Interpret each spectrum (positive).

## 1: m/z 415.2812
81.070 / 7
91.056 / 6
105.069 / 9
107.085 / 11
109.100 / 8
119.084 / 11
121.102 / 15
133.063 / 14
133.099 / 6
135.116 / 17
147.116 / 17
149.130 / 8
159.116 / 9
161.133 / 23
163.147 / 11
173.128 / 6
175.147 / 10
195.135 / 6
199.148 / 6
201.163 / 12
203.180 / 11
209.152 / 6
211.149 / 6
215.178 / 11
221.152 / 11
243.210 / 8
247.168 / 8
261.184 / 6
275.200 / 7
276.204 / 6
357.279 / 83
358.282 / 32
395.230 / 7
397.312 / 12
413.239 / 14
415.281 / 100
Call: Composition C24H40NaO4+; not identified further. Class: Steroids and steroid derivatives. Estimated probability 1.00. Elutes at 6.8 min.
Annotated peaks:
81.070 C6H9+
105.069 C8H9+
107.085 C8H11+
109.100 C8H13+
121.102 C9H13+
133.063 C9H9O+
135.116 C10H15+
147.116 C11H15+
159.116 C12H15+
163.147 C12H19+
175.147 C13H19+
195.135 C10H20NaO2+
199.148 C15H19+
201.163 C15H21+
203.180 C15H23+
215.178 C16H23+
221.152 C14H21O2+
243.210 C18H27+
247.168 C16H23O2+
261.184 C17H25O2+
275.200 C18H27O2+
357.279 C24H37O2+
415.281 C24H40NaO4+ precursor

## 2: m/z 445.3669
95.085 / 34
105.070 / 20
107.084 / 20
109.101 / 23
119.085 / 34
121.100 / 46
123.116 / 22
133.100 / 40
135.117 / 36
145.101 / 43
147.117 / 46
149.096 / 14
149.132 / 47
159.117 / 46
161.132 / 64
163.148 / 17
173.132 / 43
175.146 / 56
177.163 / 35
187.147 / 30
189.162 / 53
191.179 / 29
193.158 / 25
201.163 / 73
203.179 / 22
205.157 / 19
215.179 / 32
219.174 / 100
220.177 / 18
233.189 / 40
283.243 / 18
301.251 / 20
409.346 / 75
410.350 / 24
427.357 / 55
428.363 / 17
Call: Likely formula C29H48O3 ([M+H]+, ion C29H49O3+). Estimated probability 0.72. Elutes at 6.7 min.
Annotated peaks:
95.085 C7H11+
105.070 C8H9+
107.084 C8H11+
109.101 C8H13+
119.085 C9H11+
121.100 C9H13+
123.116 C9H15+
133.100 C10H13+
135.117 C10H15+
145.101 C11H13+
147.117 C11H15+
149.096 C10H13O+
149.132 C11H17+
159.117 C12H15+
161.132 C12H17+
163.148 C12H19+
173.132 C13H17+
175.146 C13H19+
177.163 C13H21+
187.147 C14H19+
189.162 C14H21+
191.179 C14H23+
193.158 C13H21O+
201.163 C15H21+
203.179 C15H23+
205.157 C14H21O+
215.179 C16H23+
219.174 C15H23O+
233.189 C16H25O+
301.251 C21H33O+
409.346 C29H45O+
427.357 C29H47O2+

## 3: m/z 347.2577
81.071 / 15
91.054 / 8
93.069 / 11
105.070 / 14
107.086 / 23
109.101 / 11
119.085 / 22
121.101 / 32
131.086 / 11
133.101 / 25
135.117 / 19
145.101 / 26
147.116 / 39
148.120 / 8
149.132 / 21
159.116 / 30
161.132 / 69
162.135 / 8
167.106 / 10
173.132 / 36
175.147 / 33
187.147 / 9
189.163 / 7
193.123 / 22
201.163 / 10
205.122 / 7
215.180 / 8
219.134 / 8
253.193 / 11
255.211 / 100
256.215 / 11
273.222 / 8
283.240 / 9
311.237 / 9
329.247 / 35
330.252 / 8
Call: Level 3: related to the [M+H-H2O]+ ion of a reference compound, CC(CC(=O)O)C1CCC2C3CC(O)C4CC(O)CCC4(C)C3CCC12C, with -CH2 (-14.0157 Da). 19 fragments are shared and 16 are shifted. Ion formula C22H35O3+. The link is tentative. Elutes at 5.6 min.
Annotated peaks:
91.054 C7H7+
93.069 C7H9+
105.070 C8H9+
107.086 C8H11+
109.101 C8H13+
119.085 C9H11+
121.101 C9H13+
131.086 C10H11+
133.101 C10H13+
135.117 C10H15+
145.101 C11H13+
147.116 C11H15+
149.132 C11H17+
159.116 C12H15+
161.132 C12H17+
167.106 C10H15O2+
173.132 C13H17+
175.147 C13H19+
187.147 C14H19+
189.163 C14H21+
201.163 C15H21+
205.122 C13H17O2+
215.180 C16H23+
283.240 C21H31+
311.237 C22H31O+
329.247 C22H33O2+

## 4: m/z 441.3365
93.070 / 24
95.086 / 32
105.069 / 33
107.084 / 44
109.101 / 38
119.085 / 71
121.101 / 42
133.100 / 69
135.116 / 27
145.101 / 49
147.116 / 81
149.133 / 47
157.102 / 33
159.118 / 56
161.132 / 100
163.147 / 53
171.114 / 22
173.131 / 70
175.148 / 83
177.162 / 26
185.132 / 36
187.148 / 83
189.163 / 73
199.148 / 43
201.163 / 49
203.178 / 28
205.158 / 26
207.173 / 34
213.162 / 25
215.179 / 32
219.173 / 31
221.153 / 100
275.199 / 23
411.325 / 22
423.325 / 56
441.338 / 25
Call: Level 3: related to the [M+H-H2O]+ ion of Asiatic Acid, CC1CCC2(C(=O)O)CCC3(C)C(=CCC4C5(C)CC(O)C(O)C(C)(CO)C5CCC43C)C2C1C, with -CH2O (-30.0106 Da). (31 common, 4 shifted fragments) That gives C29H45O3+. The formula is firmer than the structure. Elutes at 6.2 min.
Annotated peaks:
93.070 C7H9+
95.086 C7H11+
105.069 C8H9+
107.084 C8H11+
109.101 C8H13+
119.085 C9H11+
121.101 C9H13+
133.100 C10H13+
135.116 C10H15+
145.101 C11H13+
147.116 C11H15+
149.133 C11H17+
161.132 C12H17+
163.147 C12H19+
173.131 C13H17+
175.148 C13H19+
177.162 C13H21+
187.148 C14H19+
189.163 C14H21+
199.148 C15H19+
201.163 C15H21+
203.178 C15H23+
205.158 C14H21O+
213.162 C16H21+
215.179 C16H23+
219.173 C15H23O+
423.325 C29H43O2+
441.338 C29H45O3+ precursor

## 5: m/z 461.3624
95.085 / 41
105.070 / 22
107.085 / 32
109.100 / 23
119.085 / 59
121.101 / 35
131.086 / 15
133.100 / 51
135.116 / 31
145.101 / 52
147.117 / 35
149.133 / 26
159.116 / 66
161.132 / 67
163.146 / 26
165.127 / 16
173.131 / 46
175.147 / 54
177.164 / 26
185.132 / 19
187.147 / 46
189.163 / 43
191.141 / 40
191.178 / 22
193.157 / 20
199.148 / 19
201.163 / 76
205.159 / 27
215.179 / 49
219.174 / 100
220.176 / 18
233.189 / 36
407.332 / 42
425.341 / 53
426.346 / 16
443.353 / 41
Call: Likely formula C29H48O4 ([M+H]+, ion C29H49O4+). Estimated probability 0.82. Elutes at 6.0 min.
Annotated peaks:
95.085 C7H11+
105.070 C8H9+
107.085 C8H11+
109.100 C8H13+
119.085 C9H11+
121.101 C9H13+
131.086 C10H11+
133.100 C10H13+
135.116 C10H15+
145.101 C11H13+
147.117 C11H15+
149.133 C11H17+
159.116 C12H15+
161.132 C12H17+
163.146 C12H19+
165.127 C11H17O+
173.131 C13H17+
175.147 C13H19+
185.132 C14H17+
187.147 C14H19+
189.163 C14H21+
191.141 C13H19O+
191.178 C14H23+
193.157 C13H21O+
199.148 C15H19+
201.163 C15H21+
205.159 C14H21O+
215.179 C16H23+
219.174 C15H23O+
233.189 C16H25O+
407.332 C29H43O+
425.341 C29H45O2+
443.353 C29H47O3+

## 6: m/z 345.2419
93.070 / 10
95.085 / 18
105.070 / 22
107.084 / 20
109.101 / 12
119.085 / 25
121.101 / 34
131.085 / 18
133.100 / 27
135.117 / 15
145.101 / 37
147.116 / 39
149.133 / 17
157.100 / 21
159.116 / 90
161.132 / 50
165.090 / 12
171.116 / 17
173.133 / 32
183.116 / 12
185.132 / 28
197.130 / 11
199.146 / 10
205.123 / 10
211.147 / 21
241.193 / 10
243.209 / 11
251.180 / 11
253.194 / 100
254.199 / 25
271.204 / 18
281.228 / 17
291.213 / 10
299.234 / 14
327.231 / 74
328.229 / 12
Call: Level 3: related to the [M+H-H2O]+ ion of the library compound, CC1(C(=O)O)CCCC2(C)C1CCC13CC(CCC21)C1(CO)OC31, with +C2H4 (+28.0313 Da). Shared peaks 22, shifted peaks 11. That gives C22H33O3+. The formula is firmer than the structure. Elutes at 5.0 min.
Annotated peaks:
93.070 C7H9+
95.085 C7H11+
105.070 C8H9+
109.101 C8H13+
119.085 C9H11+
121.101 C9H13+
131.085 C10H11+
133.100 C10H13+
135.117 C10H15+
145.101 C11H13+
147.116 C11H15+
149.133 C11H17+
157.100 C12H13+
159.116 C12H15+
161.132 C12H17+
171.116 C13H15+
173.133 C13H17+
183.116 C14H15+
185.132 C14H17+
197.130 C15H17+
199.146 C15H19+
211.147 C16H19+
241.193 C18H25+
243.209 C18H27+
253.194 C19H25+
271.204 C19H27O+
299.234 C21H31O+
327.231 C22H31O2+

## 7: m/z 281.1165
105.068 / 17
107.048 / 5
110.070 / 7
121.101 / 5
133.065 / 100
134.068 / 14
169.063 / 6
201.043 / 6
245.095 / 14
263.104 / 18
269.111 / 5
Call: Composition C18H17O3+; not identified further. Estimated probability 0.98. Elutes at 5.2 min.
Candidates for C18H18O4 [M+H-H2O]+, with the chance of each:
Enterolactone, O=C1OCC(Cc2cccc(O)c2)C1Cc1cccc(O)c1: 30%
not listed: 70%
Annotated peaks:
107.048 C7H7O+
133.065 C9H9O+
169.063 C12H9O+
245.095 C18H13O+
263.104 C18H15O2+

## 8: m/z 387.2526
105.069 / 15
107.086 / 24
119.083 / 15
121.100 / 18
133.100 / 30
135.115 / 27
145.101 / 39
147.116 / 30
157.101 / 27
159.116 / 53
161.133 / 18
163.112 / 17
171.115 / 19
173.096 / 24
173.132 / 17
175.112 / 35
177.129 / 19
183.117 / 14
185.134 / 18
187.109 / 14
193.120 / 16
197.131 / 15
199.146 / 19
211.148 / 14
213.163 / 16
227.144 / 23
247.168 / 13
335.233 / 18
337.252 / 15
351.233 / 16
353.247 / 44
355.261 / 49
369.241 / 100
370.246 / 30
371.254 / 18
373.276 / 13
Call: Level 3: related to the [M+H]+ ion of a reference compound, COC(=O)CCC(C)C1CCC2C3CC(=O)C4CC(=O)CCC4(C)C3CCC12C, with -CH4 (-16.0313 Da). 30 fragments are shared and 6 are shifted. That gives C24H34O4 ([M+H]+). The link is tentative. Elutes at 5.7 min.
Annotated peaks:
105.069 C8H9+
107.086 C8H11+
121.100 C9H13+
133.100 C10H13+
145.101 C11H13+
147.116 C11H15+
157.101 C12H13+
159.116 C12H15+
163.112 C11H15O+
171.115 C13H15+
173.096 C12H13O+
173.132 C13H17+
175.112 C12H15O+
183.117 C14H15+
197.131 C15H17+
199.146 C15H19+
211.148 C16H19+
213.163 C16H21+
369.241 C24H33O3+

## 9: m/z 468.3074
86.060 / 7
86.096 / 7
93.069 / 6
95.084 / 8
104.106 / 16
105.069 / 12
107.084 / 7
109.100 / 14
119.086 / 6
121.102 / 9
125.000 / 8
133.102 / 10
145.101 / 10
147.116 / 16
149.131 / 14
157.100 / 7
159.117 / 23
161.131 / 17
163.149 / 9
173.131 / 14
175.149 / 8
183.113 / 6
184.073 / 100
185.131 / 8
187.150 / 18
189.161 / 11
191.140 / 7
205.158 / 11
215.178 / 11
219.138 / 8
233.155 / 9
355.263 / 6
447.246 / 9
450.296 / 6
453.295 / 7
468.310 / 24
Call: Lipid: LPC 14:0 (C22H46NO7P, [M+H]+). Elutes at 6.5 min.
Annotated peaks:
86.060 C4H8NO+
86.096 C5H12N+
93.069 C7H9+
95.084 C7H11+
104.106 C5H14NO+
105.069 C8H9+
107.084 C8H11+
109.100 C8H13+
125.000 C2H6O4P+
133.102 C10H13+
145.101 C11H13+
147.116 C11H15+
149.131 C11H17+
157.100 C12H13+
159.117 C12H15+
161.131 C12H17+
173.131 C13H17+
183.113 C7H20O3P+
184.073 C5H15NO4P+
185.131 C14H17+
205.158 C14H21O+
215.178 C16H23+
219.138 C14H19O2+
450.296 C22H45NO6P+
468.310 C22H47NO7P+ precursor

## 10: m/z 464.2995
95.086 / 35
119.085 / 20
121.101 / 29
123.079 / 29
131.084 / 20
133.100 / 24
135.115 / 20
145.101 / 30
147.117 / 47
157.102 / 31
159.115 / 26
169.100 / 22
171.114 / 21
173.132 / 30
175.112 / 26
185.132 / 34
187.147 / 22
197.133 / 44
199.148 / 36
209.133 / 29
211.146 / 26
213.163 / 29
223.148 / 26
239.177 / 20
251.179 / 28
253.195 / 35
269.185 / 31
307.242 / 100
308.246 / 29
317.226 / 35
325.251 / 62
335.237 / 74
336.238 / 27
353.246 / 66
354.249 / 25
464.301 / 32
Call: Likely formula C26H41NO6 ([M+H]+, ion C26H42NO6+). Class: Steroids and steroid derivatives. Estimated probability 0.93. Elutes at 5.2 min.
Candidates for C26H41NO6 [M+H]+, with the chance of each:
CC(=CCC(=O)NCC(=O)O)C1CCC2C3C(O)C(O)C4CC(O)CCC4(C)C3CCC12C (in silico): 11%
not listed: 89%
Annotated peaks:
95.086 C7H11+
119.085 C9H11+
121.101 C9H13+
123.079 C8H11O+
131.084 C10H11+
133.100 C10H13+
135.115 C10H15+
145.101 C11H13+
147.117 C11H15+
169.100 C13H13+
173.132 C13H17+
175.112 C12H15O+
185.132 C14H17+
187.147 C14H19+
199.148 C15H19+
209.133 C16H17+
211.146 C16H19+
213.163 C16H21+
223.148 C17H19+
239.177 C18H23+
251.179 C19H23+
253.195 C19H25+
307.242 C23H31+
317.226 C24H29+
325.251 C23H33O+
335.237 C24H31O+
336.238 C16H34NO6+
353.246 C24H33O2+
464.301 C26H42NO6+ precursor

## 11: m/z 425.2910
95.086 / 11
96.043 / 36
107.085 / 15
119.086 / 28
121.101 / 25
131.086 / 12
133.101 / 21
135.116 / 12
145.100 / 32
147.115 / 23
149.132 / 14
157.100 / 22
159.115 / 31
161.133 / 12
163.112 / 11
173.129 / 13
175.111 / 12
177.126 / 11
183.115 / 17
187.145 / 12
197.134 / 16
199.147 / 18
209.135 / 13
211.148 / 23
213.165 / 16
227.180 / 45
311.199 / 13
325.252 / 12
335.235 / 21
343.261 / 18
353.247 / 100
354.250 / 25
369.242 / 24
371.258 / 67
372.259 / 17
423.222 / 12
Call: Best ion formula, uncertain: C24H41O6+. Estimated probability 0.89. Elutes at 5.2 min.
Annotated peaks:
95.086 C7H11+
107.085 C8H11+
119.086 C9H11+
121.101 C9H13+
133.101 C10H13+
135.116 C10H15+
145.100 C11H13+
147.115 C11H15+
149.132 C11H17+
157.100 C12H13+
161.133 C12H17+
175.111 C12H15O+
177.126 C12H17O+
183.115 C14H15+
199.147 C15H19+
211.148 C16H19+
227.180 C17H23+
311.199 C21H27O2+
325.252 C23H33O+
335.235 C24H31O+
343.261 C23H35O2+
353.247 C24H33O2+
371.258 C24H35O3+

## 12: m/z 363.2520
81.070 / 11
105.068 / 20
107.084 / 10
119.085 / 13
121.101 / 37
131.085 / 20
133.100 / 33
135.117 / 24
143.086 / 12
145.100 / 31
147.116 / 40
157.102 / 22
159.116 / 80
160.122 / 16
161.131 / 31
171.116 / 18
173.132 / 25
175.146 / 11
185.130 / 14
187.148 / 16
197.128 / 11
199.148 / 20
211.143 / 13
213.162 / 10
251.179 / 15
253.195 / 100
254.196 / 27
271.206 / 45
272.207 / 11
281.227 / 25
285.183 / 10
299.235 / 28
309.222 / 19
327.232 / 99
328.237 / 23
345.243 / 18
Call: Likely formula C22H34O4 ([M+H]+, ion C22H35O4+). Estimated probability 0.84. Elutes at 5.2 min.
Candidates, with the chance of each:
Dinorhyocholic acid, CC(C(=O)O)C1CCC2C3C(O)C(O)C4CC(O)CCC4(C)C3CCC12C as [M+H-H2O]+: 12%
CC1C(=O)OC2CC3C4CCC5CC(O)C(O)CC5(C)C4CCC3(C)C21 as [M+H]+: 9%
CC(C(=O)O)C1CCC2C3CCC4CC(O)CCC4(C)C3C(=O)CC12C as [M+H]+: 8%
Dinoravicholic acid, CC(C(=O)O)C1C(O)CC2C3C(O)CC4CC(O)CCC4(C)C3CCC21C as [M+H-H2O]+: 7%
not listed: 64%
Annotated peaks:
81.070 C6H9+
119.085 C9H11+
121.101 C9H13+
131.085 C10H11+
133.100 C10H13+
135.117 C10H15+
145.100 C11H13+
147.116 C11H15+
159.116 C12H15+
161.131 C12H17+
171.116 C13H15+
173.132 C13H17+
175.146 C13H19+
187.148 C14H19+
199.148 C15H19+
213.162 C16H21+
251.179 C19H23+
253.195 C19H25+
271.206 C19H27O+
285.183 C19H25O2+
299.235 C21H31O+
327.232 C22H31O2+

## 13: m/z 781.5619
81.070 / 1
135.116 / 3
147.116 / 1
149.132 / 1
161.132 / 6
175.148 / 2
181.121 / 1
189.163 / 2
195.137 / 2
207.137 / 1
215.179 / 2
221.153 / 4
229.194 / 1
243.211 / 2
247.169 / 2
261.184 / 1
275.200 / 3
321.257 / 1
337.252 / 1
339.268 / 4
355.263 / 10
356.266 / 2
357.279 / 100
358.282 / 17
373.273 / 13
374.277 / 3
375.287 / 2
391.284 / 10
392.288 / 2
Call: Composition C48H77O8+; not identified further. Estimated probability 0.98. Elutes at 6.2 min.
Candidates, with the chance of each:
7alpha-hydroxy-3-oxo-5beta-cholan-24-oate, CC(CCC(=O)O)C1CCC2C3C(O)CC4CC(=O)CCC4(C)C3CCC12C as [2M+H]+: 10%
CC(CCC(=O)O)C1CCC2C3C(O)CC4CC(OC(=O)CCC(C)C5CCC6C7C(O)CC8CC(O)CCC8(C)C7CC(=O)C56C)CCC4(C)C3CCC12C as [M+H]+: 5%
12alpha-hydroxy-3-oxo-5beta-cholan-24-oate, CC(CCC(=O)O)C1CCC2C3CCC4CC(=O)CCC4(C)C3CC(O)C12C as [2M+H]+: 4%
not listed: 81%
Annotated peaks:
161.132 C12H17+
221.153 C14H21O2+
339.268 C24H35O+
355.263 C24H35O2+
357.279 C24H37O2+
373.273 C24H37O3+
391.284 C24H39O4+

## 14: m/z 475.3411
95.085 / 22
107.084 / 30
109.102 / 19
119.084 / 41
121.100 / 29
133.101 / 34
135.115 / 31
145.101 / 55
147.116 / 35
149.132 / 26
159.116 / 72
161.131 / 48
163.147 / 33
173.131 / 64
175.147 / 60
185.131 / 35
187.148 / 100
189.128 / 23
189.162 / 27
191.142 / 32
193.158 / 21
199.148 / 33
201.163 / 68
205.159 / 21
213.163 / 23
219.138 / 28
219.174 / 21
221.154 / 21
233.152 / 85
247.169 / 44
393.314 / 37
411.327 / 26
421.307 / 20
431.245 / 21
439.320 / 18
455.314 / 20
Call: Likely formula C29H46O5 ([M+H]+, ion C29H47O5+). Estimated probability 0.91. Elutes at 5.9 min.
Annotated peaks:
95.085 C7H11+
107.084 C8H11+
119.084 C9H11+
121.100 C9H13+
133.101 C10H13+
135.115 C10H15+
145.101 C11H13+
147.116 C11H15+
149.132 C11H17+
159.116 C12H15+
161.131 C12H17+
163.147 C12H19+
173.131 C13H17+
175.147 C13H19+
185.131 C14H17+
187.148 C14H19+
189.162 C14H21+
191.142 C13H19O+
193.158 C13H21O+
199.148 C15H19+
201.163 C15H21+
205.159 C14H21O+
213.163 C16H21+
219.138 C14H19O2+
219.174 C15H23O+
233.152 C15H21O2+
247.169 C16H23O2+
393.314 C28H41O+
421.307 C29H41O2+
439.320 C29H43O3+

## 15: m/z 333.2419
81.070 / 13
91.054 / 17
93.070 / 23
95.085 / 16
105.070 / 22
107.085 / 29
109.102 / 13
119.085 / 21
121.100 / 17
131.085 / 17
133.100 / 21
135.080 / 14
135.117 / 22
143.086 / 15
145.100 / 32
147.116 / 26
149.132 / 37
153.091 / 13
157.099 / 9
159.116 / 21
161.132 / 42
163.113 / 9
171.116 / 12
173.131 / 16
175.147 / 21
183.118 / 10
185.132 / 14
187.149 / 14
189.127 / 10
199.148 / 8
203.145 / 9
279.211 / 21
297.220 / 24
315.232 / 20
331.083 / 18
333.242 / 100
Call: Composition C21H33O3+; not identified further. Class: Steroids and steroid derivatives. Estimated probability 1.00. Elutes at 5.3 min.
Candidates, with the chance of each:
CC(=O)C12OC1CC1C3CCC4CC(O)CCC4(C)C3CCC12C as [M+H]+: 10%
Alfaxalone, CC(=O)C1CCC2C3CCC4CC(O)CCC4(C)C3C(=O)CC12C as [M+H]+: 7%
CC12CCC3C(CCC4CC(O)CCC43C)C1CC=C2C(=O)CO as [M+H]+ (in silico): 4%
Tetrahydrodeoxycortisol, CC12CCC(O)CC1CCC1C2CCC2(C)C1CCC2(O)C(=O)CO as [M+H-H2O]+: 3%
not listed: 76%
Annotated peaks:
81.070 C6H9+
91.054 C7H7+
93.070 C7H9+
95.085 C7H11+
105.070 C8H9+
107.085 C8H11+
119.085 C9H11+
121.100 C9H13+
131.085 C10H11+
133.100 C10H13+
135.080 C9H11O+
135.117 C10H15+
143.086 C11H11+
145.100 C11H13+
147.116 C11H15+
149.132 C11H17+
153.091 C9H13O2+
159.116 C12H15+
161.132 C12H17+
171.116 C13H15+
173.131 C13H17+
175.147 C13H19+
185.132 C14H17+
189.127 C13H17O+
199.148 C15H19+
279.211 C21H27+
297.220 C21H29O+
315.232 C21H31O2+
333.242 C21H33O3+ precursor

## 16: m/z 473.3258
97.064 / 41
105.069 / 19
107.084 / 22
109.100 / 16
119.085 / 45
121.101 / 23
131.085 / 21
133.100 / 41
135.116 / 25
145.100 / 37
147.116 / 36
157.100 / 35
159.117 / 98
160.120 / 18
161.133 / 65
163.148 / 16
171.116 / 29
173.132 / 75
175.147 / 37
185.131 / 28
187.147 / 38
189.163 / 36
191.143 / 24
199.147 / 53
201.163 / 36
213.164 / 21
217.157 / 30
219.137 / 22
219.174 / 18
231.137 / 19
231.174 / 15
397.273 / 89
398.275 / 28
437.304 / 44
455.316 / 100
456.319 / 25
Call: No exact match. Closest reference: a known compound, C=C(C)C1CCC2(C(=O)O)CCC3(C)C(CCC4C5(C)CCC(=O)C(C)(C)C5C(O)CC43C)C12 ([M+H]+ 471.3469), shifted by +1.9793 (+O -CH2). (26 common, 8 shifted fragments) Formula C29H44O5, [M+H]+. The link is tentative. Elutes at 5.7 min.
Annotated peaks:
97.064 C6H9O+
105.069 C8H9+
107.084 C8H11+
109.100 C8H13+
119.085 C9H11+
121.101 C9H13+
131.085 C10H11+
133.100 C10H13+
135.116 C10H15+
145.100 C11H13+
147.116 C11H15+
157.100 C12H13+
159.117 C12H15+
161.133 C12H17+
163.148 C12H19+
171.116 C13H15+
173.132 C13H17+
175.147 C13H19+
185.131 C14H17+
187.147 C14H19+
189.163 C14H21+
191.143 C13H19O+
199.147 C15H19+
201.163 C15H21+
213.164 C16H21+
217.157 C15H21O+
219.137 C14H19O2+
219.174 C15H23O+
231.174 C16H23O+
437.304 C29H41O3+
455.316 C29H43O4+

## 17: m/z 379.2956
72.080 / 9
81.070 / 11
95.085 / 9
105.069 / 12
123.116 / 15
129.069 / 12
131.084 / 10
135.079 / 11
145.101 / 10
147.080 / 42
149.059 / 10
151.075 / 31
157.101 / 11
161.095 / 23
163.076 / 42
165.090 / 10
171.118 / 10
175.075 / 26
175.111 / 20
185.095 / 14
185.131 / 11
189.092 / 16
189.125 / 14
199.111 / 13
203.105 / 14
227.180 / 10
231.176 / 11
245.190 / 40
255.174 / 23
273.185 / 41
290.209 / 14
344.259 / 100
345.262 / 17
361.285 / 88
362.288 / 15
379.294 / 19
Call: Likely formula C22H38N2O3 ([M+H]+, ion C22H39N2O3+). Estimated probability 0.77. Elutes at 5.5 min.
Annotated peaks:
72.080 C4H10N+
81.070 C6H9+
95.085 C7H11+
105.069 C8H9+
123.116 C9H15+
129.069 C10H9+
145.101 C11H13+
147.080 C10H11O+
149.059 C9H9O2+
151.075 C9H11O2+
157.101 C12H13+
161.095 C11H13O+
163.076 C10H11O2+
165.090 C10H13O2+
175.075 C11H11O2+
175.111 C12H15O+
185.095 C13H13O+
185.131 C14H17+
199.111 C14H15O+
203.105 C13H15O2+
245.190 C17H25O+
290.209 C18H28NO2+
344.259 C22H34NO2+
361.285 C22H37N2O2+
379.294 C22H39N2O3+ precursor

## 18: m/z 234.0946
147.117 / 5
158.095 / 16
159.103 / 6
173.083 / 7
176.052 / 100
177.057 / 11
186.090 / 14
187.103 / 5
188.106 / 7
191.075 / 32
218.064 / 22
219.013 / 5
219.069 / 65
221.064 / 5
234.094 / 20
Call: Best ion formula, uncertain: C13H16NOS+. Estimated probability 0.61. Elutes at 6.2 min.
Candidates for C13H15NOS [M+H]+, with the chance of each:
3-ethyl-6-methoxy-2-methyl-1H-quinoline-4-thione, CCc1c(C)[nH]c2ccc(OC)cc2c1=S: 36%
not listed: 64%
Annotated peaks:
147.117 C11H15+
158.095 C11H12N+
176.052 C10H10NS+
186.090 C12H12NO+
188.106 C12H14NO+
191.075 C11H13NS+•
219.069 C12H13NOS+•
234.094 C13H16NOS+ precursor

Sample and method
Organism or sample type: Rattus norvegicus
MS platform: impact
This injection: material: cecal content; method: C18 reversed-phase UHPLC, positive mode, Bruker maXis Impact
